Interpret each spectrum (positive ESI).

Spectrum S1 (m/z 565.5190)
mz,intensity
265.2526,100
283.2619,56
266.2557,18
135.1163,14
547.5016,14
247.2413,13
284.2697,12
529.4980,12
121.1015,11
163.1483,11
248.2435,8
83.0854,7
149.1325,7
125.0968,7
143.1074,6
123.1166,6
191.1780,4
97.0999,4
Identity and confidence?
Assigned ions: 283.2619 C18H35O2+, 265.2526 C18H33O+. The ion is C36H69O4+. Retention time: 10.5 min.

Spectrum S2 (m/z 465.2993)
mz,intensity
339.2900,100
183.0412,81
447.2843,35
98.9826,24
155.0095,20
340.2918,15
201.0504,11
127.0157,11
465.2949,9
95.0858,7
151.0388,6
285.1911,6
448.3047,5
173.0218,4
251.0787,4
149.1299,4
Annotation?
Likely formula C23H45O7P ([M+H]+, ion C23H46O7P+). Retention time: 9.3 min.
Possible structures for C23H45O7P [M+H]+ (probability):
- CCCCCCCCC=CCCCCCCCC(=O)OCC(O)COP(=O)(O)OCC 50%
- CCCCCCCCC=CCCCCCCCC(=O)OCC(O)COP(=O)(OC)OC 18%
- not listed 32%

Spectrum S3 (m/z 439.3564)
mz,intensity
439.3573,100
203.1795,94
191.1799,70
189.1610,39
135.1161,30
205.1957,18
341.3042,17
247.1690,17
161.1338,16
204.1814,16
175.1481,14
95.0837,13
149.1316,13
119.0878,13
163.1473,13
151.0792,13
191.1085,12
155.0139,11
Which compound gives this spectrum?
The ion is C30H47O2+. Class: Prenol lipids. Retention time: 9.5 min.
Possible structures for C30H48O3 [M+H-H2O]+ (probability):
- Ursolic acid (Malol), CC1CC(C(=O)O)C2CCC3(C)C(=CCC4C5(C)CCC(O)C(C)(C)C5CCC43C)C2C1C 9%
- Maprounic acid b805169k075, CC1CCC2(C)CCC3(C)C(=CCC4C5(C)CCC(O)C(C)(C)C5CCC43C)C2C1C(=O)O 9%
- Dulcioic acid, CC1C(C(=O)O)CCC2(C)CCC3(C)C(=CCC4C5(C)CCC(O)C(C)(C)C5CCC43C)C12 6%
- Oleanolic Acid (Caryophyllin), CC1(C)CC(C(=O)O)C2CCC3(C)C(=CCC4C5(C)CCC(O)C(C)(C)C5CCC43C)C2C1 3%
- not listed 73%

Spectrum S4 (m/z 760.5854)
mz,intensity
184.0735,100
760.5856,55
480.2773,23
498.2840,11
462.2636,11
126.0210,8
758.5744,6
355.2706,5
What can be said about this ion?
phosphatidylcholine; PC 34:1; C42H82NO8P; [M+H]+. Retention time: 10.9 min.

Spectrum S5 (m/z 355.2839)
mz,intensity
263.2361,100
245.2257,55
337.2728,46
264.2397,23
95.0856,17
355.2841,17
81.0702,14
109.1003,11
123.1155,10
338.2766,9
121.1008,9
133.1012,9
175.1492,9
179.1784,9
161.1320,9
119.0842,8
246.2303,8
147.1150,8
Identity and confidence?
Fragments: 337.2728 C21H37O3+, 263.2361 C18H31O+, 245.2257 C18H29+. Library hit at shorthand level: MG 18:2 | C21H38O4 | [M+H]+. Retention time: 9.0 min.

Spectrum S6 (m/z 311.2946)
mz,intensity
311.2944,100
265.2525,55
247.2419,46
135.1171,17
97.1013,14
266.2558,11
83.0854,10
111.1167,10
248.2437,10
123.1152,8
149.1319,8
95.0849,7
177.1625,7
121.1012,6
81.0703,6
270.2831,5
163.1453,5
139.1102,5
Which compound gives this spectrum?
The ion is C20H39O2+. Retention time: 10.4 min.

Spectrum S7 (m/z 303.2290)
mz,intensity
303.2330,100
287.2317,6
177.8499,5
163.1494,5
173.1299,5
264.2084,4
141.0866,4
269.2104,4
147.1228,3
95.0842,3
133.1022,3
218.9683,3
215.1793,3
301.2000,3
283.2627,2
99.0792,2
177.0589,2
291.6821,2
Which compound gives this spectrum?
Not annotated. Retention time: 9.8 min.

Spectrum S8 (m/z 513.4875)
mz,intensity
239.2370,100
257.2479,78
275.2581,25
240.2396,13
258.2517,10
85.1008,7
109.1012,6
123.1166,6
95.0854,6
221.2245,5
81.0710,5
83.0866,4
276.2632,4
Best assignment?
Peaks explained: 275.2581 C16H35O3+, 257.2479 C16H33O2+, 239.2370 C16H31O+. The ion is C32H65O4+. Retention time: 10.3 min.

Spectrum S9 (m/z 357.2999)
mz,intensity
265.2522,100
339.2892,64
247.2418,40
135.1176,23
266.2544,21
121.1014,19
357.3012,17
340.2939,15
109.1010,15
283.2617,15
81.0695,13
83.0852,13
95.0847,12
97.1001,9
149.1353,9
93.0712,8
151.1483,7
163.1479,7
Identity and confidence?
C21H40O4, seen as [M+H]+: MG 18:1. Retention time: 9.7 min.

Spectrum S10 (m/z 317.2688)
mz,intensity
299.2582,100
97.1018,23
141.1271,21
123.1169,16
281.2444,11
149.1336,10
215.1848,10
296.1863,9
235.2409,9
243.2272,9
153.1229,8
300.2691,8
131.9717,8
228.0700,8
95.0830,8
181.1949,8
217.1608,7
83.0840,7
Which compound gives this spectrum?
The ion is C18H37O4+. Retention time: 8.8 min.

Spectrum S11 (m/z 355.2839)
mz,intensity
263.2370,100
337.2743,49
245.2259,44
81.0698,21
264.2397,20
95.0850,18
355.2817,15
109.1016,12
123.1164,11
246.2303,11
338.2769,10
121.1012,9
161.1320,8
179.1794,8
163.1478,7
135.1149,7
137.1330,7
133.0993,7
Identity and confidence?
Losses: H2O (water) to 337.2743. C21H38O4, seen as [M+H]+: MG 18:2. Retention time: 9.0 min.

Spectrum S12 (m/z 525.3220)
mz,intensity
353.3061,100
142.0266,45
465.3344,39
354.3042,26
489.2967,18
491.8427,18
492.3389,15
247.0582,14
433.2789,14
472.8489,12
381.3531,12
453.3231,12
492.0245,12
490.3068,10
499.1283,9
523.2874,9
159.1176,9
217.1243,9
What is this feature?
Unassigned. Retention time: 9.0 min.

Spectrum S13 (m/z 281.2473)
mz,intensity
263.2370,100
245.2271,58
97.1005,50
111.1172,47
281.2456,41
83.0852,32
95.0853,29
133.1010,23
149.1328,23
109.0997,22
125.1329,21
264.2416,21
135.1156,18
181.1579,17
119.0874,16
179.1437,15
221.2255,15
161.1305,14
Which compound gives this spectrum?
The ion is C18H33O2+. Class: Fatty Acyls. Retention time: 9.8 min.

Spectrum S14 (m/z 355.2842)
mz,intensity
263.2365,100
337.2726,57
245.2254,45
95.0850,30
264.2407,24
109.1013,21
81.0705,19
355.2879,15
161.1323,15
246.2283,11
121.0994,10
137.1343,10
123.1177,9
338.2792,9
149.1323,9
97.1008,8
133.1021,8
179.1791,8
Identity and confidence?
Fragment formulas: 337.2726 C21H37O3+, 263.2365 C18H31O+. MG 18:2, C21H38O4, [M+H]+ (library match). Retention time: 9.0 min.

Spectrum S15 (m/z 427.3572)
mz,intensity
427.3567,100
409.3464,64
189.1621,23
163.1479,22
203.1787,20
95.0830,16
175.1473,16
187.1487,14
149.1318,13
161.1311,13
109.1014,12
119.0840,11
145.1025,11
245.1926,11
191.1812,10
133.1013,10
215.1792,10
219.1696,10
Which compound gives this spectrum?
The ion is C29H47O2+. Retention time: 10.2 min.

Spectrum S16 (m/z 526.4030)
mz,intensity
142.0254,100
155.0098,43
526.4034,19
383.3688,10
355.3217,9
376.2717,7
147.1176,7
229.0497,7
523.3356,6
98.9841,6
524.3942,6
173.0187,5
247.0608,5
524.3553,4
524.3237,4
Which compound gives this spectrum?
No annotation. Retention time: 9.8 min.

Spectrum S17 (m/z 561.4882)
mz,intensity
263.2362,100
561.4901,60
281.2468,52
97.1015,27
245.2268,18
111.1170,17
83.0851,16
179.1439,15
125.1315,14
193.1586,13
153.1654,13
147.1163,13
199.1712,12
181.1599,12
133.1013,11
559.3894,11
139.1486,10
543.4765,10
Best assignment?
The ion is C36H65O4+. Retention time: 9.8 min.

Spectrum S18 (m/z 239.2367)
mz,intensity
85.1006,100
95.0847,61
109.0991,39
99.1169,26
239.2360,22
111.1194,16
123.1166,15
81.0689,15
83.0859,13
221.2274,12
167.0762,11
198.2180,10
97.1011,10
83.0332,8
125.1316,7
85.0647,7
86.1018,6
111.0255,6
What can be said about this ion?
The ion is C16H31O+. Class: Fatty Acyls. May be an in-source fragment. Retention time: 10.3 min.

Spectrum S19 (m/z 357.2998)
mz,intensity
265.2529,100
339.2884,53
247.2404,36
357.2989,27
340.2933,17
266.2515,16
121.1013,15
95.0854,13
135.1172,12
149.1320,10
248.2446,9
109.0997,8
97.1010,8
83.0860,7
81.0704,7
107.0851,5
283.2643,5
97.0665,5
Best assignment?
[M+H]+ of MG 18:1, C21H40O4; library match, given at the level the spectrum supports. Retention time: 9.7 min.

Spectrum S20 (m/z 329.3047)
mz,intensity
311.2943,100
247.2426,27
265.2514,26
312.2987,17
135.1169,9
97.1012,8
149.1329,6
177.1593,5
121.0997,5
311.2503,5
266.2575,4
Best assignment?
Likely formula C20H40O3 ([M+H]+, ion C20H41O3+). Retention time: 10.4 min.
Possible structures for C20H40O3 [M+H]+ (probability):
- ethyl 12-hydroxyoctadecanoate, CCCCCCC(O)CCCCCCCCCCC(=O)OCC 9%
- ethyl 10-hydroxyoctadecanoate, CCCCCCCCC(O)CCCCCCCCC(=O)OCC 7%
- ethyl 9-hydroxyoctadecanoate, CCCCCCCCCC(O)CCCCCCCC(=O)OCC 6%
- not listed 78%

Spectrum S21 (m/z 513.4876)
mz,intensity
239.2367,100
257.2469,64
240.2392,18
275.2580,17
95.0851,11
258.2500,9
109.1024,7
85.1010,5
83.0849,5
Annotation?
Fragments: 257.2469 C16H33O2+, 239.2367 C16H31O+. The ion is C32H65O4+. Retention time: 10.3 min.

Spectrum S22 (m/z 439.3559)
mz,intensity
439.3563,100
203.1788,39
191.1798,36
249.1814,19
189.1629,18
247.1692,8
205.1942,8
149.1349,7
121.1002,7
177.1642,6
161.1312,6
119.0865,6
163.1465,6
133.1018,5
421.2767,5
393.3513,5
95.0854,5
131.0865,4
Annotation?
The ion is C30H47O2+. Retention time: 9.4 min.

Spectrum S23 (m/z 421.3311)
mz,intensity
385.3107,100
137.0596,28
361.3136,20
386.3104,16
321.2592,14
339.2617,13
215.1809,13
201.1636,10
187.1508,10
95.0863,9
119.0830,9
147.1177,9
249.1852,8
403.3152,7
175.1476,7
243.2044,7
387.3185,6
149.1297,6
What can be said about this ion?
The ion is C26H45O4+. This ion alone may not settle the call. Retention time: 8.6 min.

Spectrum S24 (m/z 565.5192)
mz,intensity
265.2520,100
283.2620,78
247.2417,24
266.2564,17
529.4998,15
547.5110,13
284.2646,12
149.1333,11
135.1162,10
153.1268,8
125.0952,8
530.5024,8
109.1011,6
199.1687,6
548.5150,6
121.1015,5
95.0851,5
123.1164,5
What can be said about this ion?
The ion is C36H69O4+. Retention time: 10.5 min.

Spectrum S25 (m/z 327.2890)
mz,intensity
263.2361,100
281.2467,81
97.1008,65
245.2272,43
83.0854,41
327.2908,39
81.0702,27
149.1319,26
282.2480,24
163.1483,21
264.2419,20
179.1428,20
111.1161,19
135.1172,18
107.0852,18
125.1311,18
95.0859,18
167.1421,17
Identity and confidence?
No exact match. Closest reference: FA 18:2 ethyl ester ([M+H]+ 309.2788), shifted by +18.0106 (+H2O). That gives C20H39O3+. Most simply water added: a hydrated form, or a less dehydrated ion of the same compound, position undetermined. The formula is firmer than the structure. Retention time: 9.6 min.

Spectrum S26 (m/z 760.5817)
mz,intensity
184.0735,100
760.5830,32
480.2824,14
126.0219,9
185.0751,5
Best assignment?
[M+H]+ of PC 34:1, C42H82NO8P (rule-based lipid annotation). Retention time: 10.9 min.

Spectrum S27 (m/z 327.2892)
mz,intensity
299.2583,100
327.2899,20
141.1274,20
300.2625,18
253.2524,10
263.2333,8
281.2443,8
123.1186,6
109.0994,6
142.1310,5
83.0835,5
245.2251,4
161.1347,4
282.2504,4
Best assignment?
The ion is C20H39O3+. This ion alone may not settle the call. Retention time: 10.6 min.

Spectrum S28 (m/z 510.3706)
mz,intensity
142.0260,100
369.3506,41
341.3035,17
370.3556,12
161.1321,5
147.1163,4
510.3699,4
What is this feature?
The precursor loses C2H8NO4P (phosphoethanolamine) to 369.3506. [M+H]+ of C29H52NO4P; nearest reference CC(C)CCCC(C)C1CCC2C3CC=C4CC(OP(=O)(O)OCCN)CCC4(C)C3CCC12C, or a close isomer. Retention time: 9.2 min.

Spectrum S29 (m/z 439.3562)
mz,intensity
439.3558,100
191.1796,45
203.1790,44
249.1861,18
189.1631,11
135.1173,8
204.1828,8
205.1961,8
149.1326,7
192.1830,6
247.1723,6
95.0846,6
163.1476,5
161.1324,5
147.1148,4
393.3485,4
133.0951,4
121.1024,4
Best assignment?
Main product ions: 203.1790 C15H23+, 191.1796 C14H23+, 189.1631 C14H21+, 135.1173 C10H15+. The ion is C30H47O2+. Retention time: 9.4 min.

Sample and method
Organism or sample type: Mus musculus
Instrument: Bruker impact HD (Q-TOF)
Study design: Untargeted metabolomics of maternal and fetal samples from mice at embryonic day 15.5 in a maternal immune stimulation (MIA) pregnancy model.
This injection: time: embryonic day 15.5
Study: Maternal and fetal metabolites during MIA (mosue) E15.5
Keywords: pregnancy, microbiome, fetomaternal, E15.5
Accession: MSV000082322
